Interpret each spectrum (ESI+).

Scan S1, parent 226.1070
70.065:12[C4H8N+] 84.081:32[C5H10N+] 87.044:12[C4H7O2+] 96.045:9[C5H6NO+] 110.060:9[C6H8NO+] 122.060:4[C7H8NO+] 136.076:12[C8H10NO+ (C3H6O3 lost)] 140.034:9[C6H6NO3+ (C5H10O lost)] 152.071:13[C8H10NO2+ (C3H6O2 lost)] 166.050:5[C8H8NO3+ (C3H8O lost)] 180.065:12[C9H10NO3+ (C2H6O lost)] 182.081:11[C9H12NO3+ (C2H4O lost)] 198.076:5[C9H12NO4+ (C2H4 lost)] 208.060:10 208.096:28[C11H14NO3+ (H2O lost)] 209.092:11 209.128:13 226.106:100[C11H16NO4+ precursor]
Annotation: Tentative composition C11H16NO4+. (p = 0.88). Retention 0.4 min.

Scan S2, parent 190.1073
55.055:12[C4H7+] 60.081:39[C3H10N+] 72.081:13[C4H10N+] 84.081:100[C5H10N+] 85.065:58[C5H9O+] 86.060:34[C4H8NO+] 87.044:35[C4H7O2+] 100.076:38[C5H10NO+ (C3H6O3 lost)] 101.060:12[C5H9O2+ (C3H7NO2 lost)] 112.076:11[C6H10NO+ (C2H6O3 lost)] 126.091:64[C7H12NO+ (CH2O2 + H2O lost)] 129.102:14 130.086:75[C6H12NO2+ (C2H4O2 lost)] 144.102:97[C7H14NO2+ (CH2O2 lost)] 144.138:92 154.086:14[C8H12NO2+ (2 H2O lost)] 172.097:15[C8H14NO3+ (H2O lost)] 190.108:71[C8H16NO4+ precursor]
Annotation: The ion is C8H16NO4+. Class: Carboxylic acids and derivatives. (p = 1.00). Retention 0.4 min.

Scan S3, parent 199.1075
70.065:22[C4H8N+] 72.081:34[C4H10N+] 74.097:26[C4H12N+] 82.065:25[C5H8N+] 84.081:18[C5H10N+] 97.028:8[C5H5O2+] 100.076:7[C5H10NO+ (C4H5NO2 lost)] 110.060:14[C6H8NO+ (C3H7NO2 lost)] 121.076:9[C7H9N2+ (C2H6O3 lost)] 136.075:8[C8H10NO+ (CH5NO2 lost)] 139.086:12[C7H11N2O+ (C2H4O2 lost)] 152.070:9[C8H10NO2+ (CH5NO lost)] 153.102:8[C8H13N2O+ (CH2O2 lost)] 156.067:7 163.086:46[C9H11N2O+ (2 H2O lost)] 181.097:37[C9H13N2O2+ (H2O lost)] 182.080:6 199.107:100[C9H15N2O3+ precursor]
Annotation: The ion is C9H15N2O3+. (p = 0.99). Retention 0.4 min.

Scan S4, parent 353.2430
55.905:3 70.065:6[C4H8N+] 72.081:5[C4H10N+] 78.886:3 81.034:4[C5H5O+] 84.081:62[C5H10N+] 85.904:3 128.071:7[C6H10NO2+] 130.086:24[C6H12NO2+] 136.077:4[C8H10NO+] 147.013:4 164.109:4 190.108:4 191.034:4[C10H7O4+] 290.210:33 335.123:21 335.233:46[C19H31N2O3+ (H2O lost)] 353.245:100[C19H33N2O4+ precursor]
Annotation: The ion is C19H33N2O4+. Class: Carboxylic acids and derivatives. (p = 0.99). Retention 0.4 min.
Candidates for C19H32N2O4 [M+H]+, with the chance of each: CC(C)CC(=NCCCCC(N)C(=O)O)C1=C(O)CC(C)(C)CC1=O: 0.35; not listed: 0.65

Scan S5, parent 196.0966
55.055:3[C4H7+] 70.065:6[C4H8N+] 87.044:33[C4H7O2+] 96.044:13[C5H6NO+] 101.059:6[C5H9O2+ (C5H5NO lost)] 110.060:45[C6H8NO+ (C4H6O2 lost)] 122.060:7[C7H8NO+ (C3H6O2 lost)] 124.039:8[C6H6NO2+ (C4H8O lost)] 124.076:3[C7H10NO+ (C3H4O2 lost)] 150.055:12[C8H8NO2+ (C2H6O lost)] 150.091:4[C9H12NO+ (CH2O2 lost)] 152.071:10[C8H10NO2+ (C2H4O lost)] 154.086:3[C8H12NO2+ (C2H2O lost)] 168.065:6[C8H10NO3+ (C2H4 lost)] 178.086:5[C10H12NO2+ (H2O lost)] 179.082:6 180.065:3[C9H10NO3+ (CH4 lost)] 196.096:100[C10H14NO3+ precursor]
Annotation: The ion is C10H14NO3+. (p = 0.99). Retention 0.4 min.

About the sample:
Source: Mus musculus
Instrument: Q Exactive
Setting: chronic disruption of rhythms
Treatment: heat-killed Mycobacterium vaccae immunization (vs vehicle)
Material: feces
Method: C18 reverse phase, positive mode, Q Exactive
Latitude and longitude as deposited: 40.10 N, 107.25 W
Time: day -1
Social defeat: SD
Strain: C57BL/6N
Data set: ONR Primary - Stool
Accession: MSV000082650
